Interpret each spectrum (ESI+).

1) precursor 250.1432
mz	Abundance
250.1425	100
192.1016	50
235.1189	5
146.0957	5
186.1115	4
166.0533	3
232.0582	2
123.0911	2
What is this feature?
Ion formula C14H20NO3+; adduct and structure open. Retention 528 s.
Annotated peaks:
m/z 146.0957 C10H12N+ loss of C4H8O3
m/z 186.1115 C9H16NO3+ loss of C5H4
m/z 192.1016 C11H14NO2+ loss of C3H6O
m/z 250.1425 precursor

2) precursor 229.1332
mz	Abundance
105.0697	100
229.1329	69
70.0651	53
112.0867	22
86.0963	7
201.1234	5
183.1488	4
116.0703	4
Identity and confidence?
Ion formula C14H17N2O+; adduct and structure open. This ion alone may not settle the call. Retention 529 s.
Annotated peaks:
m/z 70.0651 C4H8N+ loss of C10H9NO
m/z 86.0963 C5H12N+ loss of C9H5NO
m/z 105.0697 C8H9+ loss of C6H8N2O
m/z 229.1329 precursor

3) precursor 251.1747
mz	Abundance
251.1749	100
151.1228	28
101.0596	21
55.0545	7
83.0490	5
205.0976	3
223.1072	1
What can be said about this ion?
Ion formula C14H23N2O2+; adduct and structure open. Retention 530 s.
Annotated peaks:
m/z 55.0545 C4H7+ loss of C10H16N2O2
m/z 83.0490 C5H7O+ loss of C9H16N2O
m/z 101.0596 C5H9O2+ loss of C9H14N2
m/z 151.1228 C9H15N2+ loss of C5H8O2
m/z 251.1749 precursor

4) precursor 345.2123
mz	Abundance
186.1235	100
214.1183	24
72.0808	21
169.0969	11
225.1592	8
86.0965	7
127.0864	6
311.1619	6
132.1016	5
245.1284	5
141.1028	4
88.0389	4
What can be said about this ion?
Ion C15H29N4O5+, likely [M+H]+ of C15H28N4O5; structure open. Retention 532 s.
Structure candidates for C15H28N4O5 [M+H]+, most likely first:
Asn-Val-Ile, CCC(C)C(NC(=O)C(NC(=O)C(N)CC(N)=O)C(C)C)C(=O)O 0.11
Asn-Val-Leu, CC(C)CC(NC(=O)C(NC(=O)C(N)CC(N)=O)C(C)C)C(=O)O 0.05
something else 0.84
Annotated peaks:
m/z 72.0808 C4H10N+
m/z 86.0965 C5H12N+
m/z 88.0389 C3H6NO2+
m/z 127.0864 C6H11N2O+
m/z 132.1016 C6H14NO2+
m/z 141.1028 C7H13N2O+
m/z 169.0969 C8H13N2O2+ loss of C7H16N2O3
m/z 186.1235 C8H16N3O2+ loss of C7H13NO3
m/z 214.1183 C9H16N3O3+ loss of C6H13NO2
m/z 225.1592 C12H21N2O2+ loss of C3H8N2O3
m/z 245.1284 C14H17N2O2+ loss of CH12N2O3

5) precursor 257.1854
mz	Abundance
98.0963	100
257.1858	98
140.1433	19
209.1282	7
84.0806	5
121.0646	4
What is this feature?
Ion C13H25N2O3+, likely [M+H]+ of C13H24N2O3; structure open. Retention 534 s.
Annotated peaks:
m/z 84.0806 C5H10N+ loss of C8H15NO3
m/z 98.0963 C6H12N+ loss of C7H13NO3
m/z 121.0646 C8H9O+ loss of C5H16N2O2
m/z 140.1433 C9H18N+ loss of C4H7NO3
m/z 209.1282 C11H17N2O2+ loss of C2H8O
m/z 257.1858 precursor

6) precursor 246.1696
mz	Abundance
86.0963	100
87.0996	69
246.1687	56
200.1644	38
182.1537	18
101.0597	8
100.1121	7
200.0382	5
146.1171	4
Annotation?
Ion formula C12H24NO4+; adduct and structure open. Retention 540 s.
Annotated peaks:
m/z 86.0963 C5H12N+ loss of C7H12O4
m/z 100.1121 C6H14N+ loss of C6H10O4
m/z 101.0597 C5H9O2+ loss of C7H15NO2
m/z 146.1171 C7H16NO2+ loss of C5H8O2
m/z 182.1537 C11H20NO+ loss of CH2O2 + H2O
m/z 200.1644 C11H22NO2+ loss of CH2O2
m/z 246.1687 precursor

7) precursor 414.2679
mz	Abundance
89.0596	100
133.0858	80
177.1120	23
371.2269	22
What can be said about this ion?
Ion formula C18H40NO9+; adduct and structure open. Retention 543 s.
Structure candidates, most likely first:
C=COCCOCCOCCOCCOCCOCCOCCOCCO as [M+NH4]+ 0.45
NCCOCCOCCOCCOCCOCCOCCOCCOCCO as [M+H]+ 0.21
CCCC(=O)OCCOCCOCCOCCOCCOCCOCCO as [M+NH4]+ 0.04
something else 0.30
Annotated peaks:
m/z 89.0596 C4H9O2+
m/z 133.0858 C6H13O3+
m/z 177.1120 C8H17O4+
m/z 371.2269 C16H35O9+ loss of C2H5N

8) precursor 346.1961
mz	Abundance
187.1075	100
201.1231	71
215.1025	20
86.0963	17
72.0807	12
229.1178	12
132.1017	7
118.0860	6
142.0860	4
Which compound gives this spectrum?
Ion C15H28N3O6+, likely [M+H]+ of C15H27N3O6; structure open. Retention 543 s.
Structure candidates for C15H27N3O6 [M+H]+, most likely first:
Val-Asp-Ile, CCC(C)C(NC(=O)C(CC(=O)O)NC(=O)C(N)C(C)C)C(=O)O 0.09
Val-Asp-Leu, CC(C)CC(NC(=O)C(CC(=O)O)NC(=O)C(N)C(C)C)C(=O)O 0.07
something else 0.84
Annotated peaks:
m/z 72.0807 C4H10N+
m/z 86.0963 C5H12N+
m/z 118.0860 C5H12NO2+
m/z 132.1017 C6H14NO2+
m/z 142.0860 C7H12NO2+
m/z 187.1075 C8H15N2O3+ loss of C7H13NO3
m/z 201.1231 C9H17N2O3+ loss of C6H11NO3
m/z 215.1025 C9H15N2O4+ loss of C6H13NO2
m/z 229.1178 C10H17N2O4+ loss of C5H11NO2

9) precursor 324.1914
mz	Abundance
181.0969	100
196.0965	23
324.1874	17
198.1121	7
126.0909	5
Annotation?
Formula only (level 4): C16H25N3O4, [M+H]+. Retention 545 s.
Annotated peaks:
m/z 126.0909 C7H12NO+ loss of C9H14N2O3
m/z 181.0969 C9H13N2O2+ loss of C7H13NO2
m/z 196.0965 C10H14NO3+ loss of C6H12N2O
m/z 198.1121 C10H16NO3+ loss of C6H10N2O
m/z 324.1874 precursor

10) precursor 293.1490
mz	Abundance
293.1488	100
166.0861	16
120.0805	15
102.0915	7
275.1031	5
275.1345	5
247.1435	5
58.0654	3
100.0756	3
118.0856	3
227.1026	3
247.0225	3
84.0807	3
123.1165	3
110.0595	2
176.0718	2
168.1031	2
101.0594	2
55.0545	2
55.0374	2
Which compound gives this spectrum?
Ion formula C15H21N2O4+; adduct and structure open. Retention 546 s.
Structure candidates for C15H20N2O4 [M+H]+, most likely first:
NCCCCC(=O)C(=O)NC(Cc1ccccc1)C(=O)O (in silico) 0.05
CC(C)C(NC=O)C(=O)NC(Cc1ccccc1)C(=O)O (in silico) 0.04
CC(C)CC(=NO)C(=O)NC(Cc1ccccc1)C(=O)O 0.03
something else 0.88
Annotated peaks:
m/z 55.0545 C4H7+
m/z 58.0654 C3H8N+
m/z 84.0807 C5H10N+
m/z 100.0756 C5H10NO+ loss of C10H11NO3
m/z 101.0594 C5H9O2+ loss of C10H12N2O2
m/z 102.0915 C5H12NO+ loss of C10H9NO3
m/z 110.0595 C6H8NO+ loss of C9H13NO3
m/z 118.0856 C5H12NO2+ loss of C10H9NO2
m/z 120.0805 C8H10N+ loss of C7H11NO4
m/z 123.1165 C9H15+ loss of C6H6N2O4
m/z 166.0861 C9H12NO2+ loss of C6H9NO2
m/z 227.1026 C10H15N2O4+ loss of C5H6
m/z 247.1435 C14H19N2O2+ loss of CH2O2
m/z 293.1488 precursor

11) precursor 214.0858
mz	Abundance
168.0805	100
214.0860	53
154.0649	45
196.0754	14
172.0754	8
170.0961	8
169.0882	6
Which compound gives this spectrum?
Ion formula C13H12NO2+; adduct and structure open. Retention 547 s.
Annotated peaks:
m/z 154.0649 C11H8N+ loss of C2H4O2
m/z 168.0805 C12H10N+ loss of CH2O2
m/z 170.0961 C12H12N+ loss of CO2
m/z 172.0754 C11H10NO+ loss of C2H2O
m/z 196.0754 C13H10NO+ loss of H2O
m/z 214.0860 precursor

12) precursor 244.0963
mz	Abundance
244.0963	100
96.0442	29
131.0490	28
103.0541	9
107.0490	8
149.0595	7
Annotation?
Ion formula C14H14NO3+; adduct and structure open. Class: Phenylpropanoic acids. Retention 548 s.
Structure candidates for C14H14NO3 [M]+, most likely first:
2-(3-hydroxypyridin-1-ium-1-yl)-3-phenylpropanoate, O=C(O)C(Cc1ccccc1)[n+]1cccc(O)c1 0.30
something else 0.70
Annotated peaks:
m/z 96.0442 C5H6NO+ loss of C9H8O2
m/z 103.0541 C8H7+ loss of C6H7NO3
m/z 107.0490 C7H7O+ loss of C7H7NO2
m/z 131.0490 C9H7O+ loss of C5H7NO2
m/z 149.0595 C9H9O2+ loss of C5H5NO
m/z 244.0963 precursor

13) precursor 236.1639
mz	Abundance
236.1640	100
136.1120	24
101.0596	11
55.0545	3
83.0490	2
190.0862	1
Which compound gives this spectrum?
Ion formula C14H22NO2+; adduct and structure open. Retention 549 s.
Annotated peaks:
m/z 55.0545 C4H7+ loss of C10H15NO2
m/z 83.0490 C5H7O+ loss of C9H15NO
m/z 101.0596 C5H9O2+ loss of C9H13N
m/z 136.1120 C9H14N+ loss of C5H8O2
m/z 236.1640 precursor

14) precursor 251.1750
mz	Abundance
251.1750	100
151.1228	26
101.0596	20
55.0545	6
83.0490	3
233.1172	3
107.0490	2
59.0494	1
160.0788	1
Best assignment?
Ion formula C14H23N2O2+; adduct and structure open. Retention 552 s.
Annotated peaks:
m/z 55.0545 C4H7+ loss of C10H16N2O2
m/z 59.0494 C3H7O+ loss of C11H16N2O
m/z 83.0490 C5H7O+ loss of C9H16N2O
m/z 101.0596 C5H9O2+ loss of C9H14N2
m/z 107.0490 C7H7O+ loss of C7H16N2O
m/z 151.1228 C9H15N2+ loss of C5H8O2
m/z 251.1750 precursor

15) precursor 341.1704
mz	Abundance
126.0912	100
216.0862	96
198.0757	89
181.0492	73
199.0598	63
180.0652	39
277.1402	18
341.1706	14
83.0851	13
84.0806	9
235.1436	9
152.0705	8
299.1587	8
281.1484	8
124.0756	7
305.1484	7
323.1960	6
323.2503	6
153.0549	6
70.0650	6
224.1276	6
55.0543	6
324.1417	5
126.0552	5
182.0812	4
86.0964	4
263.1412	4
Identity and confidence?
Tentative composition C16H25N2O6+. Retention 553 s.
Annotated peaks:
m/z 55.0543 C4H7+
m/z 70.0650 C4H8N+
m/z 83.0851 C6H11+
m/z 84.0806 C5H10N+
m/z 86.0964 C5H12N+
m/z 124.0756 C7H10NO+
m/z 126.0552 C6H8NO2+
m/z 126.0912 C7H12NO+
m/z 152.0705 C8H10NO2+ loss of C8H15NO4
m/z 153.0549 C8H9O3+ loss of C8H16N2O3
m/z 180.0652 C9H10NO3+ loss of C7H15NO3
m/z 181.0492 C9H9O4+ loss of C7H16N2O2
m/z 182.0812 C9H12NO3+ loss of C7H13NO3
m/z 198.0757 C9H12NO4+ loss of C7H13NO2
m/z 199.0598 C9H11O5+ loss of C7H14N2O
m/z 216.0862 C9H14NO5+ loss of C7H11NO
m/z 224.1276 C12H18NO3+ loss of C4H7NO3
m/z 235.1436 C13H19N2O2+ loss of C3H6O4
m/z 281.1484 C14H21N2O4+ loss of C2H4O2
m/z 299.1587 C14H23N2O5+ loss of C2H2O
m/z 305.1484 C16H21N2O4+ loss of 2 H2O
m/z 341.1706 precursor

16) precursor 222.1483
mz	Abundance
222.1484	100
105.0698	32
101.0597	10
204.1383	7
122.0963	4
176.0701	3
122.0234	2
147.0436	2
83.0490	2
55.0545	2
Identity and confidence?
Ion formula C13H20NO2+; adduct and structure open. Retention 554 s.
Annotated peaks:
m/z 55.0545 C4H7+ loss of C9H13NO2
m/z 83.0490 C5H7O+ loss of C8H13NO
m/z 101.0597 C5H9O2+ loss of C8H11N
m/z 105.0698 C8H9+ loss of C5H11NO2
m/z 122.0234 C6H4NO2+ loss of C7H16
m/z 122.0963 C8H12N+ loss of C5H8O2
m/z 204.1383 C13H18NO+ loss of H2O
m/z 222.1484 precursor

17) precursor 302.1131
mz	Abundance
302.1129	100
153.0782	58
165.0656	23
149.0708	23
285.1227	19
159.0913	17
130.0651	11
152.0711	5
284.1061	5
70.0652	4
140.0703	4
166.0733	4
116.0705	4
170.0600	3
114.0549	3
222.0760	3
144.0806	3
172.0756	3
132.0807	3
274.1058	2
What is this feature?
Ion C15H16N3O4+, likely [M+H]+ of C15H15N3O4; structure open. Retention 554 s.
Annotated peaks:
m/z 70.0652 C4H8N+
m/z 114.0549 C5H8NO2+ loss of C10H8N2O2
m/z 116.0705 C5H10NO2+ loss of C10H6N2O2
m/z 130.0651 C9H8N+ loss of C6H8N2O4
m/z 132.0807 C9H10N+ loss of C6H6N2O4
m/z 140.0703 C7H10NO2+ loss of C8H6N2O2
m/z 144.0806 C10H10N+ loss of C5H6N2O4
m/z 149.0708 C8H9N2O+ loss of C7H7NO3
m/z 152.0711 C8H10NO2+ loss of C7H6N2O2
m/z 153.0782 C8H11NO2+•
m/z 159.0913 C10H11N2+ loss of C5H5NO4
m/z 165.0656 C8H9N2O2+ loss of C7H7NO2
m/z 170.0600 C11H8NO+ loss of C4H8N2O3
m/z 172.0756 C11H10NO+ loss of C4H6N2O3
m/z 222.0760 C11H12NO4+ loss of C4H4N2
m/z 302.1129 precursor

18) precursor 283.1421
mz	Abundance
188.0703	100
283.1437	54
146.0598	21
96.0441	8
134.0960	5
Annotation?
Ion formula C17H19N2O2+; adduct and structure open. Retention 554 s.
Structure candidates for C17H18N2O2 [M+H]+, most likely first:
2-(2,5-dimethylpyrrol-1-yl)-3-(1H-indol-3-yl)propanoic acid, Cc1ccc(C)n1C(Cc1c[nH]c2ccccc12)C(=O)O 0.36
something else 0.64
Annotated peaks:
m/z 96.0441 C5H6NO+ loss of C12H13NO
m/z 134.0960 C9H12N+ loss of C8H7NO2
m/z 146.0598 C9H8NO+ loss of C8H11NO
m/z 188.0703 C11H10NO2+ loss of C6H9N
m/z 283.1437 precursor

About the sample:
Sample origin: Homo sapiens
Treatment: vegan diet
Extract: wet
Material: stool
Method: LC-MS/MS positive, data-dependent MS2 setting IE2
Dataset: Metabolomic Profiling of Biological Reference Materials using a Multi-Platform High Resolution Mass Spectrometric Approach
Keywords: Metabolomics, Biofluid
